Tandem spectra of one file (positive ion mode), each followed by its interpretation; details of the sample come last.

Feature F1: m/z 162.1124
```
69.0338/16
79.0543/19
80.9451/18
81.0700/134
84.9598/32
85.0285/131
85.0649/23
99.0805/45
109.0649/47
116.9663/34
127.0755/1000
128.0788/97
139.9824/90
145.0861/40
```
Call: Level 3: related to the [M+NH4]+ ion of gamma-Octanolactone, CCCCC1CCC(=O)O1, with +O -CH2 (+1.9793 Da). Ion C7H16NO3+, neutral C7H12O3. Treat the relationship as a lead only. It comes off at 38 s.
Peak assignments: 69.0338 C4H5O+ loss of C3H11NO2 | 79.0543 C6H7+ loss of CH9NO3 | 81.0700 C6H9+ loss of CH7NO3 | 85.0285 C4H5O2+ loss of C3H11NO | 85.0649 C5H9O+ loss of C2H7NO2 | 99.0805 C6H11O+ loss of CH5NO2 | 109.0649 C7H9O+ loss of 2 H2O + NH3 | 127.0755 C7H11O2+ loss of H2O + NH3 | 145.0861 C7H13O3+ loss of NH3

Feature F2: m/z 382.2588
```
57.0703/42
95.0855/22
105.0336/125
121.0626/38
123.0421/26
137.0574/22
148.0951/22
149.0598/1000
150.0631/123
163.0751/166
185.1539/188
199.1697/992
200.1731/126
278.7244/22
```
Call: Ion formula C21H36NO5+; adduct and structure open. It comes off at 393 s.
Peak assignments: 57.0703 C4H9+ | 105.0336 C7H5O+ | 149.0598 C9H9O2+ | 163.0751 C10H11O2+ | 185.1539 C11H21O2+ | 199.1697 C12H23O2+

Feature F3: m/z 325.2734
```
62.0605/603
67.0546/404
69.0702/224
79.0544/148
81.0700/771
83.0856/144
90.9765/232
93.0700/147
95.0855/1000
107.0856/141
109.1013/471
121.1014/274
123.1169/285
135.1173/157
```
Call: Ion formula C20H37O3+; adduct and structure open. It comes off at 384 s.
Peak assignments: 67.0546 C5H7+ | 69.0702 C5H9+ | 79.0544 C6H7+ | 81.0700 C6H9+ | 83.0856 C6H11+ | 93.0700 C7H9+ | 95.0855 C7H11+ | 107.0856 C8H11+ | 109.1013 C8H13+ | 121.1014 C9H13+ | 123.1169 C9H15+ | 135.1173 C10H15+

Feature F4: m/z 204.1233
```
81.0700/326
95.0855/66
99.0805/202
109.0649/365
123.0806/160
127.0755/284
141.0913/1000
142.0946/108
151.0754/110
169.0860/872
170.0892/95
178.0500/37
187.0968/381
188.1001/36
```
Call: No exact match. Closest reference: gamma-Octanolactone, CCCCC1CCC(=O)O1 ([M+NH4]+ 160.1332), shifted by +43.9898 (+CO2). Ion C9H18NO4+, neutral C9H14O4. The formula is firmer than the structure. It comes off at 51 s.
Peak assignments: 81.0700 C6H9+ | 127.0755 C7H11O2+ loss of C2H7NO2 | 141.0913 C8H13O2+ loss of CH5NO2 | 151.0754 C9H11O2+ loss of 2 H2O + NH3 | 169.0860 C9H13O3+ loss of H2O + NH3 | 187.0968 C9H15O4+ loss of NH3

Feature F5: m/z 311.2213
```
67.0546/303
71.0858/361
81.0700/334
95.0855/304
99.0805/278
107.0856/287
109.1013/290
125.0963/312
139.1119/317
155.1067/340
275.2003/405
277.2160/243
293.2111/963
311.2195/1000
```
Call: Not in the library, but it fragments like FA 18:2;O offset by +13.9793 = +O -H2. Likely C18H30O4, observed as [M+H]+. The link is tentative. It comes off at 246 s.
Peak assignments: 67.0546 C5H7+ | 71.0858 C5H11+ | 81.0700 C6H9+ | 95.0855 C7H11+ | 99.0805 C6H11O+ | 107.0856 C8H11+ | 109.1013 C8H13+ | 125.0963 C8H13O+ | 275.2003 C18H27O2+ loss of 2 H2O | 293.2111 C18H29O3+ loss of H2O | 311.2195 precursor

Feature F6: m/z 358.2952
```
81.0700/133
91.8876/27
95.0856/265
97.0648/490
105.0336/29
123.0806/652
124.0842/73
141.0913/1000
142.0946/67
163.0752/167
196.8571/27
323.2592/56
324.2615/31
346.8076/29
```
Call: Tentative composition C20H40NO4+. It comes off at 393 s.
Peak assignments: 81.0700 C6H9+ | 95.0856 C7H11+ | 97.0648 C6H9O+ | 123.0806 C8H11O+ | 141.0913 C8H13O2+ | 163.0752 C10H11O2+ | 323.2592 C20H35O3+ loss of H2O + NH3

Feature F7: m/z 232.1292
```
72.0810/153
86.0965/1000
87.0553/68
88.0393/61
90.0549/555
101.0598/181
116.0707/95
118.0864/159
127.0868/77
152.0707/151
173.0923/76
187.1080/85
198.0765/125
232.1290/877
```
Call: C9H18N3O4+; most likely C9H17N3O4 as [M+H]+. No structure assigned. It comes off at 22 s.
Peak assignments: 72.0810 C4H10N+ | 86.0965 C5H12N+ | 87.0553 C3H7N2O+ | 88.0393 C3H6NO2+ | 90.0549 C3H8NO2+ | 101.0598 C5H9O2+ | 116.0707 C5H10NO2+ | 118.0864 C5H12NO2+ | 127.0868 C6H11N2O+ | 152.0707 C8H10NO2+ loss of CH8N2O2 | 173.0923 C7H13N2O3+ loss of C2H5NO | 187.1080 C8H15N2O3+ loss of CH3NO | 232.1290 precursor

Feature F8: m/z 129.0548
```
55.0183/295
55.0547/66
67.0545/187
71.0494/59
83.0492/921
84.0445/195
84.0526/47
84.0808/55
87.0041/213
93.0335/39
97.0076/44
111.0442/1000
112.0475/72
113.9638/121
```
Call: Ion formula C6H9O3+; adduct and structure open. Another ion of the same compound would help confirm this. It comes off at 33 s.
Peak assignments: 55.0183 C3H3O+ loss of C3H6O2 | 55.0547 C4H7+ loss of C2H2O3 | 67.0545 C5H7+ loss of CH2O3 | 71.0494 C4H7O+ loss of C2H2O2 | 83.0492 C5H7O+ loss of CH2O2 | 111.0442 C6H7O2+ loss of H2O

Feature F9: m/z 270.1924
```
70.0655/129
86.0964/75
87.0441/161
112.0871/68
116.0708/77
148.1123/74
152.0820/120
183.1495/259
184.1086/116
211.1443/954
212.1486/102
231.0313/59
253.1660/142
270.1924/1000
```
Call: C12H24N5O2+; most likely C12H23N5O2 as [M+H]+. No structure assigned. Likely class: Carboxylic acids and derivatives. It comes off at 44 s.
Peak assignments: 70.0655 C4H8N+ | 86.0964 C5H12N+ | 87.0441 C4H7O2+ | 112.0871 C5H10N3+ | 116.0708 C5H10NO2+ | 148.1123 C10H14N+ | 152.0820 C7H10N3O+ | 183.1495 C10H19N2O+ loss of C2H5N3O | 184.1086 C8H14N3O2+ loss of C4H10N2 | 211.1443 C11H19N2O2+ loss of CH5N3 | 253.1660 C12H21N4O2+ loss of NH3 | 270.1924 precursor
Candidates for C12H23N5O2 [M+H]+, with the chance of each: cyclo(L-Leu-Arg), CC(C)CC1NC(=O)C(CCCNC(=N)N)NC1=O: 0.38 | CCC(C)C1NC(=O)C(CCCNC(=N)N)NC1=O (in silico): 0.04 | something else: 0.58

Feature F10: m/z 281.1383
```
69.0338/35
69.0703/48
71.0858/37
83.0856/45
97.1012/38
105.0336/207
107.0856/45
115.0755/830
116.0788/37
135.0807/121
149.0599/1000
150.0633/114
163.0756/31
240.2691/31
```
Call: C15H21O5+; most likely C15H20O5 as [M+H]+. No structure assigned. Likely class: Benzene and substituted derivatives. It comes off at 287 s.
Peak assignments: 69.0703 C5H9+ | 83.0856 C6H11+ | 105.0336 C7H5O+ | 107.0856 C8H11+ | 115.0755 C6H11O2+ | 135.0807 C9H11O+ | 149.0599 C9H9O2+
Candidates for C15H20O5 [M+H]+, with the chance of each: 2-(2-butanoyloxyethoxy)ethyl benzoate, CCCC(=O)OCCOCCOC(=O)c1ccccc1: 0.15 | 2-[2-(2-methylpropanoyloxy)ethoxy]ethyl benzoate, CC(C)C(=O)OCCOCCOC(=O)c1ccccc1: 0.11 | something else: 0.74

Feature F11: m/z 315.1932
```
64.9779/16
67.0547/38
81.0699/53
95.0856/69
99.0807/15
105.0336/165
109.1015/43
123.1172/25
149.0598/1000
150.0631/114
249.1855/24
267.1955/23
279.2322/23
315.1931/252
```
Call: Ion formula C18H28NaO3+; adduct and structure open. Another ion of the same compound would help confirm this. It comes off at 319 s.
Peak assignments: 81.0699 C6H9+ | 95.0856 C7H11+ | 105.0336 C7H5O+ | 109.1015 C8H13+ | 149.0598 C9H9O2+ | 315.1931 precursor

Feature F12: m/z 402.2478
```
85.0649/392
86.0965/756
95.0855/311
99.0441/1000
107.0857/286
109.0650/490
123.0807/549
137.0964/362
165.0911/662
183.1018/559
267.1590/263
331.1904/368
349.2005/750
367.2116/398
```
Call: Ion formula C20H36NO7+; adduct and structure open. It comes off at 211 s.
Peak assignments: 85.0649 C5H9O+ | 95.0855 C7H11+ | 99.0441 C5H7O2+ | 107.0857 C8H11+ | 109.0650 C7H9O+ | 123.0807 C8H11O+ | 137.0964 C9H13O+ | 165.0911 C10H13O2+ | 183.1018 C10H15O3+ | 267.1590 C15H23O4+ | 331.1904 C20H27O4+ loss of H9NO3 | 349.2005 C20H29O5+ loss of 2 H2O + NH3 | 367.2116 C20H31O6+ loss of H2O + NH3

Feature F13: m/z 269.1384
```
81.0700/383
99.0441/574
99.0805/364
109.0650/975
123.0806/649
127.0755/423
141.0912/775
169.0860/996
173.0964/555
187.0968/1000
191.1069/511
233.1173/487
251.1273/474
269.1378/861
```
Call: Formula only (level 4): ion C14H21O5+; adduct uncertain. It comes off at 153 s.
Peak assignments: 81.0700 C6H9+ | 99.0441 C5H7O2+ | 99.0805 C6H11O+ | 109.0650 C7H9O+ | 123.0806 C8H11O+ | 127.0755 C7H11O2+ | 141.0912 C8H13O2+ | 169.0860 C9H13O3+ | 173.0964 C12H13O+ loss of C2H8O4 | 187.0968 C9H15O4+ loss of C5H6O | 191.1069 C12H15O2+ loss of C2H6O3 | 233.1173 C14H17O3+ loss of 2 H2O | 251.1273 C14H19O4+ loss of H2O | 269.1378 precursor

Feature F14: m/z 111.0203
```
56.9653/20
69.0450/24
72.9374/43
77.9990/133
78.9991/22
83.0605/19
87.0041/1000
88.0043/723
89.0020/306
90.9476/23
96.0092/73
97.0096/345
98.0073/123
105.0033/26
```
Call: Unknown. It comes off at 353 s.

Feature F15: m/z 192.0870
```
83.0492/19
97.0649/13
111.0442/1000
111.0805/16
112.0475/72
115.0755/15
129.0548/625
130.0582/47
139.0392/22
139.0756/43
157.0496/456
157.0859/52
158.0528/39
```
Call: C7H14NO5+; most likely C7H10O5 as [M+NH4]+. No structure assigned. It comes off at 32 s.
Peak assignments: 111.0442 C6H7O2+ loss of CH7NO3 | 129.0548 C6H9O3+ loss of CH5NO2 | 157.0496 C7H9O4+ loss of H2O + NH3
Candidates for C7H10O5 [M+NH4]+, with the chance of each: 4-oxoheptanedioic acid, O=C(O)CCC(=O)CCC(=O)O: 0.34 | 2-Oxoheptanedioic acid, O=C(O)CCCCC(=O)C(=O)O: 0.05 | something else: 0.61

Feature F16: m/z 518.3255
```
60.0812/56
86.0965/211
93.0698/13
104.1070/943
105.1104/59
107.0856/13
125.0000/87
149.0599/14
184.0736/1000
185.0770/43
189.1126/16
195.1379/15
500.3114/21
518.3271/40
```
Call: Lipid: LPC 18:3 (C26H48NO7P, [M+H]+). The chain is known only by its carbons and double bonds. It comes off at 292 s.
Peak assignments: 60.0812 C3H10N+ | 86.0965 C5H12N+ | 104.1070 C5H14NO+ | 125.0000 C2H6O4P+ | 184.0736 C5H15NO4P+ | 518.3271 precursor

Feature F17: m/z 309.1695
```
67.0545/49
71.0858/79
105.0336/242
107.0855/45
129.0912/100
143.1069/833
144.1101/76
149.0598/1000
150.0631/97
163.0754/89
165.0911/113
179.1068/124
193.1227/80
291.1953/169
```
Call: C17H25O5+; most likely C17H24O5 as [M+H]+. No structure assigned. Likely class: Benzene and substituted derivatives. It comes off at 323 s.
Peak assignments: 67.0545 C5H7+ | 71.0858 C5H11+ | 105.0336 C7H5O+ | 107.0855 C8H11+ | 129.0912 C7H13O2+ | 143.1069 C8H15O2+ | 149.0598 C9H9O2+ | 163.0754 C10H11O2+ | 165.0911 C10H13O2+ | 179.1068 C11H15O2+ | 193.1227 C12H17O2+
Candidates for C17H24O5 [M+H]+, with the chance of each: 2-(2-hexanoyloxyethoxy)ethyl benzoate, CCCCCC(=O)OCCOCCOC(=O)c1ccccc1: 0.26 | something else: 0.74

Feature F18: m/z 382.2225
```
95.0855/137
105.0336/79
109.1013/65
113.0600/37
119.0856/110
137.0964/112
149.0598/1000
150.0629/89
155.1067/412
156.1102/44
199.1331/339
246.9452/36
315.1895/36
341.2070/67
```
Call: C20H32NO6+; most likely C20H28O6 as [M+NH4]+. No structure assigned. Likely class: Benzene and substituted derivatives. It comes off at 321 s.
Peak assignments: 95.0855 C7H11+ | 105.0336 C7H5O+ | 109.1013 C8H13+ | 119.0856 C9H11+ | 137.0964 C9H13O+ | 149.0598 C9H9O2+ | 155.1067 C9H15O2+ | 199.1331 C11H19O3+

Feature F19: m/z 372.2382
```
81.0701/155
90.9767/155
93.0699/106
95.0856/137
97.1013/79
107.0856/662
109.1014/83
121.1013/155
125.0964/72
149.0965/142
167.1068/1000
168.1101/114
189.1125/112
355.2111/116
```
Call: C19H34NO6+; most likely C19H30O6 as [M+NH4]+. No structure assigned. It comes off at 262 s.
Peak assignments: 81.0701 C6H9+ | 93.0699 C7H9+ | 95.0856 C7H11+ | 97.1013 C7H13+ | 107.0856 C8H11+ | 109.1014 C8H13+ | 121.1013 C9H13+ | 125.0964 C8H13O+ | 149.0965 C10H13O+ | 167.1068 C10H15O2+ | 189.1125 C9H17O4+ | 355.2111 C19H31O6+ loss of NH3

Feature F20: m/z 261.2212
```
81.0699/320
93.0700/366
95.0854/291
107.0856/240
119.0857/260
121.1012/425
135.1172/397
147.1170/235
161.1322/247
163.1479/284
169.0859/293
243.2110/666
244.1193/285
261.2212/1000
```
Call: Ion formula C18H29O+; adduct and structure open. Likely class: Fatty Acyls. It comes off at 382 s.
Peak assignments: 81.0699 C6H9+ | 93.0700 C7H9+ | 95.0854 C7H11+ | 107.0856 C8H11+ | 119.0857 C9H11+ | 121.1012 C9H13+ | 135.1172 C10H15+ | 147.1170 C11H15+ | 161.1322 C12H17+ | 163.1479 C12H19+ loss of C6H10O | 243.2110 C18H27+ loss of H2O | 261.2212 precursor
